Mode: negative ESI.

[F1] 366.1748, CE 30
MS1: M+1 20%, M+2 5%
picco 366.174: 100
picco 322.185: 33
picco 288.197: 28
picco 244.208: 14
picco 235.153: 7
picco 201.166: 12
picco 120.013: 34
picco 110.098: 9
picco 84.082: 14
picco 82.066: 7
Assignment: Likely formula C19H29NO4S ([M-H]-, ion C19H28NO4S-). Retention time: 703 s.
Peak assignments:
- 82.066: C5H8N-
- 84.082: C5H10N-
- 110.098: C7H12N-
- 120.013: C3H6NO2S-
- 201.166: C15H21- (loss of C4H7NO4S)
- 235.153: C15H23S- (loss of C4H5NO4)
- 244.208: C17H26N- (loss of C2H2O4S)
- 288.197: C18H26NO2- (loss of CH2O2S)
- 322.185: C18H28NO2S- (loss of CO2)
- 366.174: precursor

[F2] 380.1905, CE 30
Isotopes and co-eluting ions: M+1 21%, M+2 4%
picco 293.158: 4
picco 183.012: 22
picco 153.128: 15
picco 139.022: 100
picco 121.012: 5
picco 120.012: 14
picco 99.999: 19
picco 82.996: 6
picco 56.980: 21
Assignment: Ion C20H30NO4S-; neutral C20H31NO4S, RDBE 6; structure open. Retention time: 711 s.
Peak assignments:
- 56.980: C2HS-
- 82.996: C4H3S-
- 120.012: C3H6NO2S-
- 121.012: C7H5S-
- 139.022: C7H7OS-
- 153.128: C10H17O-
- 183.012: C8H7O3S- (loss of C12H23NO)
- 293.158: C17H25O2S- (loss of C3H5NO2)

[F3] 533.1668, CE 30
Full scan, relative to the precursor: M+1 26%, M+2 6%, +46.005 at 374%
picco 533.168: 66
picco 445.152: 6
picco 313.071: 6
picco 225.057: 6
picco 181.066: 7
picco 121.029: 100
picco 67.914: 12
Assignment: Ion formula C26H29O12-; adduct and structure open. Retention time: 696 s.
Peak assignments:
- 121.029: C7H5O2-
- 181.066: C13H9O-
- 225.057: C14H9O3-
- 313.071: C17H13O6-
- 445.152: C23H25O9- (loss of C3H4O3)
- 533.168: precursor

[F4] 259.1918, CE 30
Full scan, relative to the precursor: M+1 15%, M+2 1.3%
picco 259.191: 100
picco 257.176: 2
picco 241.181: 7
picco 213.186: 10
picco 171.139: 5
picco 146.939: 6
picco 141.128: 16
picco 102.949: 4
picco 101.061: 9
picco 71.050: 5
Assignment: Ion formula C14H27O4-; adduct and structure open. Class: Fatty Acyls. Retention time: 726 s.
Peak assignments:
- 71.050: C4H7O- (loss of C10H20O3)
- 101.061: C5H9O2- (loss of C9H18O2)
- 141.128: C9H17O- (loss of C5H10O3)
- 171.139: C10H19O2- (loss of C4H8O2)
- 213.186: C13H25O2- (loss of CH2O2)
- 241.181: C14H25O3- (loss of H2O)
- 259.191: precursor

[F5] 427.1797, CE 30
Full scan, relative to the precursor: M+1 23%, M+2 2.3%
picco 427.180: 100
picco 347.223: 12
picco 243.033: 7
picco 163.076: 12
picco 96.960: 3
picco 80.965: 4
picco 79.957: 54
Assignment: Likely formula C21H32O7S ([M-H]-, ion C21H31O7S-). Retention time: 727 s.
Peak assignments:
- 80.965: HO3S-
- 96.960: HO4S-
- 163.076: C10H11O2-
- 243.033: C10H11O5S- (loss of C11H20O2)
- 347.223: C21H31O4- (loss of SO3)
- 427.180: precursor
Ranked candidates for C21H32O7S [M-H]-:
- Cc1c(C)c2c(c(C)c1OS(=O)(=O)O)CCC(C)(CCCC(C)CCC(=O)O)O2 (in silico): 19%
- none of these: 81%

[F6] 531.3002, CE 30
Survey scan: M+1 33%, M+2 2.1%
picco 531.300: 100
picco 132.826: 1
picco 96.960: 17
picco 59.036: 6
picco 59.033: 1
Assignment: Likely formula C27H48O8S ([M-H]-, ion C27H47O8S-). Retention time: 689 s.
Peak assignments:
- 96.960: HO4S-
- 531.300: precursor
Ranked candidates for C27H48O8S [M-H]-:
- CC(C)C(O)CCC(C)C1CC(OS(=O)(=O)O)C2C3CC(O)C4(O)CC(O)CCC4(C)C3CCC12C: 15%
- 5b-Cyprinol sulfate, CC(CCCC(CO)COS(=O)(=O)O)C1CCC2C3C(O)CC4CC(O)CCC4(C)C3CC(O)C12C: 9%
- CC(C)CCCC(C)C1C(OS(=O)(=O)O)C(O)C2C3CC(O)C4(O)CC(O)CCC4(C)C3CCC21C: 7%
- CC(CCCC(C)C1CC(O)C2C3CC(O)C4(O)CC(O)CCC4(C)C3CCC12C)COS(=O)(=O)O: 4%
- CC(CO)CCCC(C)C1CC(OS(=O)(=O)O)C2C3CC(O)C4(O)CC(O)CCC4(C)C3CCC12C: 4%
- none of these: 61%

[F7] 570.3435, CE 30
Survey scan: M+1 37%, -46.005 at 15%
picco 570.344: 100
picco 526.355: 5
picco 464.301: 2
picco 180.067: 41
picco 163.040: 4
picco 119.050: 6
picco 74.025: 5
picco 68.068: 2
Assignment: [M-H]-, C33H49NO7, CC(CCC(=O)NC(Cc1ccc(O)cc1)C(=O)O)C1CCC2C3C(O)CC4CC(O)CCC4(C)C3CC(O)C12C, Tyr-CA [level 2] The isomer Tyr-aMCA (CC(CCC(=O)NC(Cc1ccc(O)cc1)C(=O)O)C1CCC2C3C(O)C(O)C4CC(O)CCC4(C)C3CCC12C) fits about as well. Retention time: 710 s.
Peak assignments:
- 74.025: C2H4NO2-
- 119.050: C8H7O-
- 163.040: C9H7O3-
- 180.067: C9H10NO3-
- 464.301: C26H42NO6- (loss of C7H6O)
- 526.355: C32H48NO5- (loss of CO2)
- 570.344: precursor

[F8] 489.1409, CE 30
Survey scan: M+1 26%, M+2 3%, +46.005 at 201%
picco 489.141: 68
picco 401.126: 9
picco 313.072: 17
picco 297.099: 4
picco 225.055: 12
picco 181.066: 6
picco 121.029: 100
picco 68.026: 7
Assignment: Ion formula C24H25O11-; adduct and structure open. Retention time: 692 s.
Peak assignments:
- 121.029: C7H5O2-
- 181.066: C13H9O-
- 225.055: C14H9O3-
- 297.099: C14H17O7- (loss of C10H8O4)
- 313.072: C17H13O6- (loss of C7H12O5)
- 401.126: C21H21O8- (loss of C3H4O3)
- 489.141: precursor
Ranked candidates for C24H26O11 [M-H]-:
- O=C(OCCO)c1ccc(C(=O)OCCOC(=O)c2ccc(C(=O)OCCOCCO)cc2)cc1: 13%
- none of these: 87%

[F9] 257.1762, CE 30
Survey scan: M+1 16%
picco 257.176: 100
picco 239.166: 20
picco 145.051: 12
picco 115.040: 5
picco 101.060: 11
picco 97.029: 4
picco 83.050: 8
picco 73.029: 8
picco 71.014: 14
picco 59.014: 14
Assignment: Ion formula C14H25O4-; adduct and structure open. Retention time: 704 s.
Peak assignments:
- 59.014: C2H3O2- (loss of C12H22O2)
- 71.014: C3H3O2- (loss of C11H22O2)
- 73.029: C3H5O2- (loss of C11H20O2)
- 83.050: C5H7O- (loss of C9H18O3)
- 97.029: C5H5O2- (loss of C9H20O2)
- 101.060: C5H9O2- (loss of C9H16O2)
- 115.040: C5H7O3- (loss of C9H18O)
- 145.051: C6H9O4- (loss of C8H16)
- 239.166: C14H23O3- (loss of H2O)
- 257.176: precursor

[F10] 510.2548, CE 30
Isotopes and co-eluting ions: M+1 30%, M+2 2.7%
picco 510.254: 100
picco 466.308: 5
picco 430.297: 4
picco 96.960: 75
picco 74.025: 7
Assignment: Likely formula C26H41NO7S ([M-H]-, ion C26H40NO7S-). Retention time: 687 s.
Peak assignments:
- 74.025: C2H4NO2-
- 96.960: HO4S-
- 430.297: C26H40NO4- (loss of SO3)
- 510.254: precursor
Ranked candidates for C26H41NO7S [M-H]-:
- CC(CCC(=O)NCC(=O)O)C1CCC2C3CC=C4CC(OS(=O)(=O)O)CCC4(C)C3CCC12C: 49%
- none of these: 51%

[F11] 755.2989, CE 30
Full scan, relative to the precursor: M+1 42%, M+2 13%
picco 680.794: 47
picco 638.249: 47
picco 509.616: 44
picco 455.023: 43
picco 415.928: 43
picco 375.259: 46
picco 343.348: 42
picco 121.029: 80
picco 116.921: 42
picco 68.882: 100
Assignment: Unknown. Retention time: 704 s.

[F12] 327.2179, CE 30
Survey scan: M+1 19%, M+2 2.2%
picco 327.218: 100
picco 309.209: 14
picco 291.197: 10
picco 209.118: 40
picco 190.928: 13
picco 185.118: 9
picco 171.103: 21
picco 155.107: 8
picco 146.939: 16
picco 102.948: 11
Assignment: Likely formula C18H32O5 ([M-H]-, ion C18H31O5-). Retention time: 712 s.
Peak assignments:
- 155.107: C9H15O2- (loss of C9H16O3)
- 171.103: C9H15O3- (loss of C9H16O2)
- 185.118: C10H17O3- (loss of C8H14O2)
- 209.118: C12H17O3- (loss of C6H14O2)
- 291.197: C18H27O3- (loss of 2 H2O)
- 309.209: C18H29O4- (loss of H2O)
- 327.218: precursor
Ranked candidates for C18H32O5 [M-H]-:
- CCCCCC(O)C1C=CC(CCCCCCCC(=O)O)OO1: 8%
- none of these: 92%

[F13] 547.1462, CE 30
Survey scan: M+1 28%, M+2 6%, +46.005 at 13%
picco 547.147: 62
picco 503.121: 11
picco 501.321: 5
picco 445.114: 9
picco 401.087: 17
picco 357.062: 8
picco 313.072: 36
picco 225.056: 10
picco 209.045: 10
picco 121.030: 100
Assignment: Likely formula C26H28O13 ([M-H]-, ion C26H27O13-). Retention time: 700 s.
Peak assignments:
- 121.030: C7H5O2-
- 209.045: C10H9O5-
- 225.056: C14H9O3-
- 313.072: C17H13O6-
- 357.062: C18H13O8- (loss of C8H14O5)
- 401.087: C20H17O9- (loss of C6H10O4)
- 445.114: C22H21O10- (loss of C4H6O3)
- 503.121: C24H23O12- (loss of C2H4O)
- 547.147: precursor

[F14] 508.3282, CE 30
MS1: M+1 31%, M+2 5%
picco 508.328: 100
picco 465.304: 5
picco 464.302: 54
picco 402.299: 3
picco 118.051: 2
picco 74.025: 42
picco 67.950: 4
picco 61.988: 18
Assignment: Formula C28H47NO7, ion [M-H]-. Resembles Thr-CA (C1CC(C(C)CCC(=O)NC(C(=O)O)C(C)O)C2(C)C(O)CC3C(C(O)CC4CC(O)CCC43C)C12) but not peak for peak; possibly an isomer. Retention time: 687 s.
Peak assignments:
- 74.025: C2H4NO2-
- 118.051: C4H8NO3-
- 464.302: C26H42NO6- (loss of C2H4O)
- 508.328: precursor

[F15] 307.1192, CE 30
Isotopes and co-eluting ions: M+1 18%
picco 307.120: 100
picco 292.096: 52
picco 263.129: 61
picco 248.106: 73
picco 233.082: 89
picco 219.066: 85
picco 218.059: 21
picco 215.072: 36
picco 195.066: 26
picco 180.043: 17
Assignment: Ion formula C16H19O6-; adduct and structure open. Retention time: 700 s.
Peak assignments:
- 180.043: C9H8O4-•
- 195.066: C10H11O4- (loss of C6H8O2)
- 215.072: C13H11O3- (loss of C3H8O3)
- 218.059: C12H10O4-•
- 219.066: C12H11O4- (loss of C4H8O2)
- 233.082: C13H13O4- (loss of C3H6O2)
- 248.106: C14H16O4-•
- 263.129: C15H19O4- (loss of CO2)
- 292.096: C15H16O6-•
- 307.120: precursor

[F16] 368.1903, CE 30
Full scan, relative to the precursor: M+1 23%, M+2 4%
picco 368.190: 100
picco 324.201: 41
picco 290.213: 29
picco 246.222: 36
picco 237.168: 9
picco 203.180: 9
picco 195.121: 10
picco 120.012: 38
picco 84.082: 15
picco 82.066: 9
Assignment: Likely formula C19H31NO4S ([M-H]-, ion C19H30NO4S-). Retention time: 723 s.
Peak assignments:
- 82.066: C5H8N-
- 84.082: C5H10N-
- 120.012: C3H6NO2S-
- 195.121: C12H19S- (loss of C7H11NO4)
- 203.180: C15H23- (loss of C4H7NO4S)
- 237.168: C15H25S- (loss of C4H5NO4)
- 246.222: C17H28N- (loss of C2H2O4S)
- 290.213: C18H28NO2- (loss of CH2O2S)
- 324.201: C18H30NO2S- (loss of CO2)
- 368.190: precursor
Ranked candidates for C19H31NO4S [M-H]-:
- CC(=CCCC(C)=CCNC(CS)C(=O)O)CCC=C(C)CC(=O)O: 18%
- none of these: 82%

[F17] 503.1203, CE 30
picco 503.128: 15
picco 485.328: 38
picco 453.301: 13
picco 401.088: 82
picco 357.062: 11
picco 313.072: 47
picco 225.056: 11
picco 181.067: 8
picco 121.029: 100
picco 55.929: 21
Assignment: Ion formula C24H23O12-; adduct and structure open. Retention time: 696 s.
Peak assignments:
- 121.029: C7H5O2-
- 181.067: C13H9O-
- 225.056: C14H9O3-
- 313.072: C17H13O6- (loss of C7H10O6)
- 357.062: C18H13O8- (loss of C6H10O4)
- 401.088: C20H17O9- (loss of C4H6O3)

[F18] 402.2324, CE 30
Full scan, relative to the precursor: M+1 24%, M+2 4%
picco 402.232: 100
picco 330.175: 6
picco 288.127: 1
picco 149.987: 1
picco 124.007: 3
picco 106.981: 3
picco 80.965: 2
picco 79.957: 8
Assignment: Likely formula C20H37NO5S ([M-H]-, ion C20H36NO5S-). Retention time: 714 s.
Peak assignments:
- 80.965: HO3S-
- 106.981: C2H3O3S-
- 124.007: C2H6NO3S-
- 149.987: C3H4NO4S-
- 288.127: C13H22NO4S- (loss of C7H14O)
- 330.175: C16H28NO4S- (loss of C4H8O)
- 402.232: precursor

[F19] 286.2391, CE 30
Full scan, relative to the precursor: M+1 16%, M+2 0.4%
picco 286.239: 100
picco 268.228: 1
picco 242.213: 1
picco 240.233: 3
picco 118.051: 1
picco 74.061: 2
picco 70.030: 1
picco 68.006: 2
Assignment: Ion formula C16H32NO3-; adduct and structure open. Class: Carboxylic acids and derivatives. Retention time: 724 s.
Peak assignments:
- 70.030: C3H4NO-
- 74.061: C3H8NO-
- 118.051: C4H8NO3- (loss of C12H24)
- 240.233: C15H30NO- (loss of CH2O2)
- 242.213: C14H28NO2- (loss of C2H4O)
- 268.228: C16H30NO2- (loss of H2O)
- 286.239: precursor

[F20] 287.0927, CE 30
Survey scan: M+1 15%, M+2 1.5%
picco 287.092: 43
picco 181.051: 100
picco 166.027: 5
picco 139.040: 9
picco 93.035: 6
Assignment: Ion formula C16H15O5-; adduct and structure open. Class: Linear 1,3-diarylpropanoids. Retention time: 702 s.
Peak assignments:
- 93.035: C6H5O- (loss of C10H10O4)
- 139.040: C7H7O3- (loss of C9H8O2)
- 181.051: C9H9O4- (loss of C7H6O)
- 287.092: precursor

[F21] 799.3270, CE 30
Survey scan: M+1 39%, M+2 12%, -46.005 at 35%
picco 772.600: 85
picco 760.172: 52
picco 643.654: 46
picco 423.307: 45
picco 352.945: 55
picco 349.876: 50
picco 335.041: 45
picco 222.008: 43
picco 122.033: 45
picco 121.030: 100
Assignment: No annotation. Retention time: 705 s.

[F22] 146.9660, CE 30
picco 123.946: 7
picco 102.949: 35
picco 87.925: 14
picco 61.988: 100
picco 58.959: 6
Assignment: Not annotated. Retention time: 713 s.

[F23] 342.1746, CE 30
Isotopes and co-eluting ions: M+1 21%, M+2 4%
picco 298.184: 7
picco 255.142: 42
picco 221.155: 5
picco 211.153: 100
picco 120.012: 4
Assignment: Likely formula C17H29NO4S ([M-H]-, ion C17H28NO4S-). Retention time: 706 s.
Peak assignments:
- 120.012: C3H6NO2S-
- 211.153: C13H23S- (loss of C4H5NO4)
- 221.155: C14H21O2- (loss of C3H7NO2S)
- 255.142: C14H23O2S- (loss of C3H5NO2)
- 298.184: C16H28NO2S- (loss of CO2)

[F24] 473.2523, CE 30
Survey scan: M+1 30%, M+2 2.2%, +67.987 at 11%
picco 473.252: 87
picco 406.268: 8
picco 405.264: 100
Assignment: Ion formula C25H38NaO7-; adduct and structure open. This ion alone may not settle the call. Retention time: 706 s.

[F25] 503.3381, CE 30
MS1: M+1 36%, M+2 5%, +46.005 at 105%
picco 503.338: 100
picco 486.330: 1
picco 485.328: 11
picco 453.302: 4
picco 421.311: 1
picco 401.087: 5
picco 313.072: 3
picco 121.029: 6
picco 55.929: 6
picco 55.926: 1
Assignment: Likely formula C30H48O6 ([M-H]-, ion C30H47O6-). Retention time: 694 s.
Peak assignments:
- 121.029: C7H5O2-
- 421.311: C29H41O2- (loss of CH6O4)
- 453.302: C29H41O4- (loss of CH6O2)
- 485.328: C30H45O5- (loss of H2O)
- 503.338: precursor
Ranked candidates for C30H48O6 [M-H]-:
- Myrianthic acid, CC1CCC2(C(=O)O)CCC3(C)C(=CCC4C5(C)CC(O)C(O)C(C)(CO)C5CCC43C)C2C1(C)O: 36%
- Roxburic acid, CC1CCC2(C(=O)O)CCC3(C)C(=CCC4C5(C)CC(O)C(O)C(C)(C)C5CC(O)C43C)C2C1(C)O: 7%
- none of these: 57%

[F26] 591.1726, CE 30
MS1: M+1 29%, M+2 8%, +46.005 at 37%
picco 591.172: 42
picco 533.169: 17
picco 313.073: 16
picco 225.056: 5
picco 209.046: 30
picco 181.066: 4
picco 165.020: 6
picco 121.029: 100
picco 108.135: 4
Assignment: Likely formula C28H32O14 ([M-H]-, ion C28H31O14-). Retention time: 703 s.
Peak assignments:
- 121.029: C7H5O2-
- 165.020: C8H5O4-
- 181.066: C13H9O-
- 209.046: C10H9O5-
- 225.056: C14H9O3-
- 313.073: C17H13O6-
- 533.169: C26H29O12- (loss of C2H2O2)
- 591.172: precursor

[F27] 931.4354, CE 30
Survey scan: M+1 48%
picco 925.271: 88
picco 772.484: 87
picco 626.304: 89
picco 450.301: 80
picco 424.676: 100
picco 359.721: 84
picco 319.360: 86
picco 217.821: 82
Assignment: Unknown. Retention time: 709 s.

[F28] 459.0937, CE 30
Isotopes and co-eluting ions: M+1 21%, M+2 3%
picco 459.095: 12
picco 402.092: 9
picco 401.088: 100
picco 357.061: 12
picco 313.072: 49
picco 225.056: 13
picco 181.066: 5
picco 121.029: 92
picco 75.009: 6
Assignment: Likely formula C22H20O11 ([M-H]-, ion C22H19O11-). Retention time: 695 s.
Peak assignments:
- 75.009: C2H3O3-
- 121.029: C7H5O2-
- 181.066: C13H9O-
- 225.056: C14H9O3-
- 313.072: C17H13O6- (loss of C5H6O5)
- 357.061: C18H13O8- (loss of C4H6O3)
- 401.088: C20H17O9- (loss of C2H2O2)
- 459.095: precursor

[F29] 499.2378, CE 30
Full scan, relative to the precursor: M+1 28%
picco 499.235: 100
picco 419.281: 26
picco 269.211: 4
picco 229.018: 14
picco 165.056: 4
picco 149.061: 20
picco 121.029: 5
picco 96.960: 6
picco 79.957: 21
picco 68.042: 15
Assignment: Likely formula C25H40O8S ([M-H]-, ion C25H39O8S-). Retention time: 721 s.
Peak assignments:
- 96.960: HO4S-
- 121.029: C7H5O2-
- 149.061: C9H9O2-
- 165.056: C9H9O3-
- 229.018: C9H9O5S-
- 269.211: C16H29O3-
- 419.281: C25H39O5- (loss of SO3)
- 499.235: precursor

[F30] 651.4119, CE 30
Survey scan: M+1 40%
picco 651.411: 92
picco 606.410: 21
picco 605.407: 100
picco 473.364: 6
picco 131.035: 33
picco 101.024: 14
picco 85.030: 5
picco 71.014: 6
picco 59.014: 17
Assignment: Ion formula C36H59O10-; adduct and structure open. Retention time: 725 s.
Peak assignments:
- 59.014: C2H3O2-
- 71.014: C3H3O2-
- 85.030: C4H5O2-
- 101.024: C4H5O3-
- 131.035: C5H7O4-
- 473.364: C30H49O4- (loss of C6H10O6)
- 605.407: C35H57O8- (loss of CH2O2)
- 651.411: precursor

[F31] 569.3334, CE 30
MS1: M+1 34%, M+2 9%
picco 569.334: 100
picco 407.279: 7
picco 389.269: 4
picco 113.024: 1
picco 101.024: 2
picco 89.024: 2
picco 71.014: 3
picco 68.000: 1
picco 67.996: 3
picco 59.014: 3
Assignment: Likely formula C30H50O10 ([M-H]-, ion C30H49O10-). Class: Steroids and steroid derivatives. Retention time: 685 s.
Peak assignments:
- 59.014: C2H3O2-
- 71.014: C3H3O2-
- 89.024: C3H5O3-
- 101.024: C4H5O3-
- 113.024: C5H5O3-
- 389.269: C24H37O4- (loss of C6H12O6)
- 407.279: C24H39O5- (loss of C6H10O5)
- 569.334: precursor
Ranked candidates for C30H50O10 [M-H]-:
- CC(CCC(=O)O)C1CCC2C3C(O)CC4CC(OC5OC(CO)C(O)C(O)C5O)CCC4(C)C3CC(O)C12C: 17%
- CC(CCC(=O)O)C1CCC2C3C(O)C(O)C4CC(OC5OC(CO)C(O)C(O)C5O)CCC4(C)C3CCC12C: 9%
- CC(CCC(=O)O)C1CCC2C3C(O)CC4CC(O)CCC4(C)C3CC(OC3OC(CO)C(O)C(O)C3O)C12C (in silico): 4%
- none of these: 70%

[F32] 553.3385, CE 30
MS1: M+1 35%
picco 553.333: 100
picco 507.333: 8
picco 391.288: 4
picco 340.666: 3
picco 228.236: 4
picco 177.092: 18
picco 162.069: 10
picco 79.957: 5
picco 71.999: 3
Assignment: Not annotated. Retention time: 718 s.

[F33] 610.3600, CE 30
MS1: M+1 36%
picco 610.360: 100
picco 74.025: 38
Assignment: Likely formula C32H53NO10 ([M-H]-, ion C32H52NO10-). Retention time: 697 s.
Peak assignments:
- 74.025: C2H4NO2-
- 610.360: precursor
Ranked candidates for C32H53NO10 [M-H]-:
- CC(CCC(=O)NCC(=O)O)C1CCC2C3CCC4CC(OC5OC(CO)C(O)C(O)C5O)CCC4(C)C3CC(O)C12C: 29%
- CC(CCC(=O)NCC(=O)O)C1CCC2C3C(O)CC4CC(OC5OC(CO)C(O)C(O)C5O)CCC4(C)C3CCC12C (in silico): 7%
- none of these: 64%

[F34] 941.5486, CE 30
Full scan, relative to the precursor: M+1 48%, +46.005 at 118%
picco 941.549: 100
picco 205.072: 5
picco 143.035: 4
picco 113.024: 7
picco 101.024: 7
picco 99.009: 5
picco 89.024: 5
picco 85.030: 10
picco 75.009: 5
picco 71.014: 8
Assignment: Likely formula C49H82O17 ([M-H]-, ion C49H81O17-). Retention time: 709 s.
Peak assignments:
- 71.014: C3H3O2-
- 75.009: C2H3O3-
- 85.030: C4H5O2-
- 89.024: C3H5O3-
- 99.009: C4H3O3-
- 101.024: C4H5O3-
- 113.024: C5H5O3-
- 143.035: C6H7O4-
- 205.072: C8H13O6-
- 941.549: precursor

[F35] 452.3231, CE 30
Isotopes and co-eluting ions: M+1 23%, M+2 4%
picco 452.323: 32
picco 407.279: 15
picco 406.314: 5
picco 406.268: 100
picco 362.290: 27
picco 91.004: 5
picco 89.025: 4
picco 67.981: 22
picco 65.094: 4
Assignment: Unassigned. Retention time: 714 s.

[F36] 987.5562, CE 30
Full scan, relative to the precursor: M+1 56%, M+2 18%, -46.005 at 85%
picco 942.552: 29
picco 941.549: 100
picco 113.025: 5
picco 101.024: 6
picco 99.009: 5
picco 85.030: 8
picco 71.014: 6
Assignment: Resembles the [M+HCOO]- spectrum of a known compound (CC1OC(OC2C(OC3C(OC4CCC5(C)C(CCC6(C)C5CC=C5C7CC(C)(C)CC(O)C7(C)CCC56C)C4(C)C)OC(C(=O)O)C(O)C3O)OC(CO)C(O)C2O)C(O)C(O)C1O, m/z 971.5221); the precursor differs by +CH4. Formula C49H82O17, [M+HCOO]-. The scaffold is a hypothesis. Retention time: 709 s.
Peak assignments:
- 85.030: C4H5O2-
- 99.009: C4H3O3-
- 101.024: C4H5O3-
- 113.025: C5H5O3-
- 941.549: C49H81O17- (loss of CH2O2)

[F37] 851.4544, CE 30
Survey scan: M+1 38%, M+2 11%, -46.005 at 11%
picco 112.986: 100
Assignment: No confident match or formula. Retention time: 717 s.

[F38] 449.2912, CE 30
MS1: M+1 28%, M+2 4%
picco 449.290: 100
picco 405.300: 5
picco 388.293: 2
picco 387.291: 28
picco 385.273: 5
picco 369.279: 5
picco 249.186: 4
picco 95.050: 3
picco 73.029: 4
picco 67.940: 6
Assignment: Likely formula C26H42O6 ([M-H]-, ion C26H41O6-). Retention time: 724 s.
Peak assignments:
- 73.029: C3H5O2-
- 95.050: C6H7O-
- 249.186: C16H25O2-
- 369.279: C25H37O2- (loss of CH4O4)
- 385.273: C25H37O3- (loss of CH2O2 + H2O)
- 387.291: C25H39O3- (loss of CH2O3)
- 405.300: C25H41O4- (loss of CO2)
- 449.290: precursor

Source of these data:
Mass spectrometer: Thermo Scientific Q Exactive Plus
